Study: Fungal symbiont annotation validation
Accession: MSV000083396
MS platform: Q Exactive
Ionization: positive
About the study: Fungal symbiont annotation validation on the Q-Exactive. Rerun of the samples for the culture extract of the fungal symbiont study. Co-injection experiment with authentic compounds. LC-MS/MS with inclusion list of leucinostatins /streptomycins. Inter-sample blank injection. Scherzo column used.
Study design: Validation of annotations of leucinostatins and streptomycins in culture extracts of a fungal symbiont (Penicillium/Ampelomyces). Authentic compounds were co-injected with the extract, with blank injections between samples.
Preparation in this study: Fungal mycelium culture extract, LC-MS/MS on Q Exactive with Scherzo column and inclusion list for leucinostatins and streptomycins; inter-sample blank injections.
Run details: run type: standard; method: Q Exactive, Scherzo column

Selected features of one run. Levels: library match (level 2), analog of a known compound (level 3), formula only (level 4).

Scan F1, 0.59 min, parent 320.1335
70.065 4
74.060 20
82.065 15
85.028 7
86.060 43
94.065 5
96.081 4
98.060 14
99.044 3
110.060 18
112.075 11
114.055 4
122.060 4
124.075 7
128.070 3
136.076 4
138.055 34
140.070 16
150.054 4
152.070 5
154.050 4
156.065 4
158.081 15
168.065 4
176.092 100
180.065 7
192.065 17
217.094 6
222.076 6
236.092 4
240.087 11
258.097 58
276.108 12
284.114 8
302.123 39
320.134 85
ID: Ion formula C13H22NO8+; adduct and structure open. (p = 0.96).
Peaks: m/z 74.060 C3H8NO+ | m/z 82.065 C5H8N+ | m/z 85.028 C4H5O2+ | m/z 86.060 C4H8NO+ | m/z 94.065 C6H8N+ | m/z 96.081 C6H10N+ | m/z 98.060 C5H8NO+ | m/z 110.060 C6H8NO+ | m/z 112.075 C6H10NO+ | m/z 124.075 C7H10NO+ | m/z 136.076 C8H10NO+ | m/z 138.055 C7H8NO2+ | m/z 140.070 C7H10NO2+ | m/z 152.070 C8H10NO2+ | m/z 154.050 C7H8NO3+ | m/z 156.065 C7H10NO3+ | m/z 158.081 C7H12NO3+ | m/z 168.065 C8H10NO3+ | m/z 176.092 C7H14NO4+ | m/z 192.065 C10H10NO3+ | m/z 222.076 C11H12NO4+ (loss of C2H10O4) | m/z 240.087 C11H14NO5+ (loss of C2H8O3) | m/z 258.097 C11H16NO6+ (loss of C2H6O2) | m/z 276.108 C11H18NO7+ (loss of C2H4O) | m/z 302.123 C13H20NO7+ (loss of H2O) | m/z 320.134 C13H22NO8+ precursor

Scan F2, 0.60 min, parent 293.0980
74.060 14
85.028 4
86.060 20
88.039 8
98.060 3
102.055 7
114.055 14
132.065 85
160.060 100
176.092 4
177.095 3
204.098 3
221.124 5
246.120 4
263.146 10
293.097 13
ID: C10H16N2O8, seen as [M+H]+. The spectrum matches EDTA, O=C(O)CN(CCN(CC(=O)O)CC(=O)O)CC(=O)O (MSI level 2). Compound class: Organic acids and derivatives > Carboxylic acids and derivatives.
Peaks: m/z 74.060 C3H8NO+ | m/z 86.060 C4H8NO+ | m/z 88.039 C3H6NO2+ | m/z 102.055 C4H8NO2+ | m/z 114.055 C5H8NO2+ | m/z 132.065 C5H10NO3+ | m/z 160.060 C6H10NO4+ (*CCN(CC(=O)O)CC(=O)O) | m/z 293.097 C10H17N2O8+ precursor

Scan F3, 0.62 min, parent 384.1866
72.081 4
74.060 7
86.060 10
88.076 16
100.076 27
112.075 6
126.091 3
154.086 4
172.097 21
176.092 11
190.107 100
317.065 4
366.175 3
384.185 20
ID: Ion formula C15H30NO10+; adduct and structure open. (p = 0.95).
Peaks: m/z 74.060 C3H8NO+ | m/z 86.060 C4H8NO+ | m/z 88.076 C4H10NO+ | m/z 100.076 C5H10NO+ | m/z 112.075 C6H10NO+ | m/z 172.097 C8H14NO3+ | m/z 176.092 C7H14NO4+ | m/z 190.107 C8H16NO4+ | m/z 384.185 C15H30NO10+ precursor

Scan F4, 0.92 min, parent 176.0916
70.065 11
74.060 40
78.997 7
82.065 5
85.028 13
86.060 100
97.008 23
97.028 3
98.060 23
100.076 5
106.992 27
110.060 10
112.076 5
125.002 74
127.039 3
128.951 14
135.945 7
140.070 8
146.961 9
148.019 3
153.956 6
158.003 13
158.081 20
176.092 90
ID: Ion formula C7H14NO4+; adduct and structure open. Class: Organooxygen compounds. (p = 0.95).
Peaks: m/z 70.065 C4H8N+ | m/z 74.060 C3H8NO+ | m/z 82.065 C5H8N+ (loss of C2H6O4) | m/z 85.028 C4H5O2+ (loss of C3H9NO2) | m/z 86.060 C4H8NO+ (loss of C3H6O3) | m/z 98.060 C5H8NO+ (loss of C2H6O3) | m/z 100.076 C5H10NO+ (loss of C2H4O3) | m/z 110.060 C6H8NO+ (loss of CH6O3) | m/z 112.076 C6H10NO+ (loss of CH2O2 + H2O) | m/z 140.070 C7H10NO2+ (loss of 2 H2O) | m/z 158.081 C7H12NO3+ (loss of H2O) | m/z 176.092 C7H14NO4+ precursor

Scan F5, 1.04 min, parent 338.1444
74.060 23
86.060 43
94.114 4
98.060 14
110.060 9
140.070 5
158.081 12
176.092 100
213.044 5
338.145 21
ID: Ion formula C13H24NO9+; adduct and structure open. (p = 1.00).
Peaks: m/z 74.060 C3H8NO+ | m/z 86.060 C4H8NO+ | m/z 98.060 C5H8NO+ | m/z 110.060 C6H8NO+ | m/z 140.070 C7H10NO2+ | m/z 158.081 C7H12NO3+ | m/z 176.092 C7H14NO4+ | m/z 338.145 C13H24NO9+ precursor

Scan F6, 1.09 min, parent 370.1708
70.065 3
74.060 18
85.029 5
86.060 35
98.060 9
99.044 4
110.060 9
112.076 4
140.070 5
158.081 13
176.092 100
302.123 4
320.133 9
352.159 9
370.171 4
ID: Ion formula C14H28NO10+; adduct and structure open. Class: Organooxygen compounds. (p = 1.00).
Peaks: m/z 74.060 C3H8NO+ | m/z 85.029 C4H5O2+ | m/z 86.060 C4H8NO+ | m/z 98.060 C5H8NO+ | m/z 110.060 C6H8NO+ | m/z 140.070 C7H10NO2+ | m/z 158.081 C7H12NO3+ | m/z 176.092 C7H14NO4+ | m/z 302.123 C13H20NO7+ (loss of CH8O3) | m/z 320.133 C13H22NO8+ (loss of CH6O2) | m/z 352.159 C14H26NO9+ (loss of H2O) | m/z 370.171 C14H28NO10+ precursor

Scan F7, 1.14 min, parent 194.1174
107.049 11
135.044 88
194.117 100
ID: Ion formula C11H16NO2+; adduct and structure open. (p = 0.99).
Peaks: m/z 107.049 C7H7O+ (loss of C4H9NO) | m/z 135.044 C8H7O2+ (loss of C3H9N) | m/z 194.117 C11H16NO2+ precursor

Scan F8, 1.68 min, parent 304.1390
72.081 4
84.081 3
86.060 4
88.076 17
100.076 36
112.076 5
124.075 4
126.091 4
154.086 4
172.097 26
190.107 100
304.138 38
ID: Ion formula probably C13H22NO7+. (p = 0.86).
Peaks: m/z 72.081 C4H10N+ | m/z 86.060 C4H8NO+ | m/z 88.076 C4H10NO+ | m/z 100.076 C5H10NO+ | m/z 112.076 C6H10NO+ | m/z 154.086 C8H12NO2+ | m/z 172.097 C8H14NO3+ | m/z 190.107 C8H16NO4+ | m/z 304.138 C13H22NO7+ precursor

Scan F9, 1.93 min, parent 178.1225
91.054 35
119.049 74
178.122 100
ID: Ion formula C11H16NO+; adduct and structure open. (p = 1.00).
Candidates for C11H16NO [M]+, with the chance of each: trimethyl(phenacyl)azanium, C[N+](C)(C)CC(=O)c1ccccc1 15% | (2-formylphenyl)methyl-trimethylazanium, C[N+](C)(C)Cc1ccccc1C=O 5% | not listed 80%
Peaks: m/z 91.054 C7H7+ (loss of C4H9NO) | m/z 119.049 C8H7O+ (loss of C3H9N) | m/z 178.122 C11H16NO+ precursor

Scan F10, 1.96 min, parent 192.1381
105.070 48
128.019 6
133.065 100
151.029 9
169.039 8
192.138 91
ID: Ion formula C12H18NO+; adduct and structure open. (p = 1.00).
Candidates for C12H18NO [M]+, with the chance of each: trimethyl-[2-(4-methylphenyl)-2-oxoethyl]azanium, Cc1ccc(C(=O)C[N+](C)(C)C)cc1 39% | not listed 61%
Peaks: m/z 105.070 C8H9+ (loss of C4H9NO) | m/z 133.065 C9H9O+ (loss of C3H9N) | m/z 192.138 C12H18NO+ precursor

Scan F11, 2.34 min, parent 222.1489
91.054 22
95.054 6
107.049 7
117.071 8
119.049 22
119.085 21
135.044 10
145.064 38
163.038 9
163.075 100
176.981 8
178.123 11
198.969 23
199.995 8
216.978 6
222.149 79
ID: Ion formula C13H20NO2+; adduct and structure open. (p = 1.00).
Peaks: m/z 91.054 C7H7+ | m/z 107.049 C7H7O+ | m/z 117.071 C9H9+ | m/z 119.049 C8H7O+ | m/z 119.085 C9H11+ | m/z 135.044 C8H7O2+ (loss of C5H13N) | m/z 145.064 C10H9O+ (loss of C3H11NO) | m/z 163.075 C10H11O2+ (loss of C3H9N) | m/z 178.123 C11H16NO+ (loss of C2H4O) | m/z 222.149 C13H20NO2+ precursor

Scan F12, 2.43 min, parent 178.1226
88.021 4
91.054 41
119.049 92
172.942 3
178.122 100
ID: Ion formula C11H16NO+; adduct and structure open. (p = 1.00).
Candidates for C11H16NO [M]+, with the chance of each: [(E)-2-(4-hydroxyphenyl)ethenyl]-trimethylazanium, C[N+](C)(C)C=Cc1ccc(O)cc1 12% | trimethyl(phenacyl)azanium, C[N+](C)(C)CC(=O)c1ccccc1 10% | trimethyl-(4-methylbenzoyl)azanium, Cc1ccc(C(=O)[N+](C)(C)C)cc1 6% | (2-formylphenyl)methyl-trimethylazanium, C[N+](C)(C)Cc1ccccc1C=O 5% | not listed 67%
Peaks: m/z 91.054 C7H7+ (loss of C4H9NO) | m/z 119.049 C8H7O+ (loss of C3H9N) | m/z 178.122 C11H16NO+ precursor
